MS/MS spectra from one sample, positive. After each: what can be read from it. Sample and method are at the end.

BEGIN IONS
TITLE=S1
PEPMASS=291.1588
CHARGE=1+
171.1169 427 C13H15+
213.1281 429 C15H17O+ (loss of C2H6O3)
217.0863 495 C13H13O3+ (loss of C4H10O)
217.1226 918 C14H17O2+ (loss of C3H6O2)
231.1020 670 C14H15O3+ (loss of C3H8O)
231.1380 616 C15H19O2+ (loss of C2H4O2)
259.0967 394
259.1337 999 C16H19O3+ (loss of CH4O)
273.1853 478
291.1591 963 C17H23O4+ precursor
END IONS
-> Ion formula C17H23O4+; adduct and structure open. Retention time: 300 s.

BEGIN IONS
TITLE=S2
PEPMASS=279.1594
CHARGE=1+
159.0805 397 C11H11O+
159.1173 417 C12H15+
173.1330 453 C13H17+
201.1278 626 C14H17O+ (loss of C2H6O3)
205.1227 452 C13H17O2+ (loss of C3H6O2)
219.1031 439 C13H15O3+ (loss of C3H8O)
219.1381 952 C14H19O2+ (loss of C2H4O2)
229.1226 388 C15H17O2+ (loss of CH6O2)
247.1330 999 C15H19O3+ (loss of CH4O)
279.1595 563 C16H23O4+ precursor
END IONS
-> Ion formula C16H23O4+; adduct and structure open. Retention time: 302 s.

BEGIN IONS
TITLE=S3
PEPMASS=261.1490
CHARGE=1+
145.1015 217 C11H13+
173.0965 458 C12H13O+ (loss of C4H8O2)
173.1325 209 C13H17+ (loss of C3H4O3)
183.1171 208 C14H15+ (loss of C2H6O3)
187.1118 293 C13H15O+ (loss of C3H6O2)
201.0913 274 C13H13O2+ (loss of C3H8O)
201.1275 795 C14H17O+ (loss of C2H4O2)
229.0878 224
229.1227 745 C15H17O2+ (loss of CH4O)
261.1500 999 C16H21O3+ precursor
END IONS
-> Ion formula C16H21O3+; adduct and structure open. Retention time: 302 s.

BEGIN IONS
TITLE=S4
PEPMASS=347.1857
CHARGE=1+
119.0857 704 C9H11+
145.1012 669 C11H13+
229.1229 686 C15H17O2+
257.1170 959 C16H17O3+ (loss of C4H10O2)
289.1436 700 C17H21O4+ (loss of C3H6O)
289.1805 784 C18H25O3+ (loss of C2H2O2)
299.1647 695 C19H23O3+ (loss of CH4O2)
317.1382 999 C18H21O5+ (loss of C2H6)
317.1760 943 C19H25O4+ (loss of CH2O)
331.1905 876
END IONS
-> Ion formula C20H27O5+; adduct and structure open. Retention time: 303 s.

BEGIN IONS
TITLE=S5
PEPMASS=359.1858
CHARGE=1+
189.0919 198 C12H13O2+
239.1437 195 C17H19O+
281.1543 181 C19H21O2+ (loss of C2H6O3)
299.1281 211 C18H19O4+ (loss of C3H8O)
299.1650 219 C19H23O3+ (loss of C2H4O2)
327.1231 188
327.1602 245 C20H23O4+ (loss of CH4O)
331.1915 174 C20H27O4+ (loss of CO)
341.1751 267 C21H25O4+ (loss of H2O)
359.1843 999 C21H27O5+ precursor
END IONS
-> Ion formula C21H27O5+; adduct and structure open. Retention time: 303 s.

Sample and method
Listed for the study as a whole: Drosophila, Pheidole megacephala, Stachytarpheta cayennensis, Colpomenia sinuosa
Mass spectrometer: Q Exactive
Method: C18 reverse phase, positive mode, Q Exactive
Latitude and longitude as deposited: 21.64 N, 158.06 W
Material: seawater dissolved organic matter
Extract: methanol (100%)
Data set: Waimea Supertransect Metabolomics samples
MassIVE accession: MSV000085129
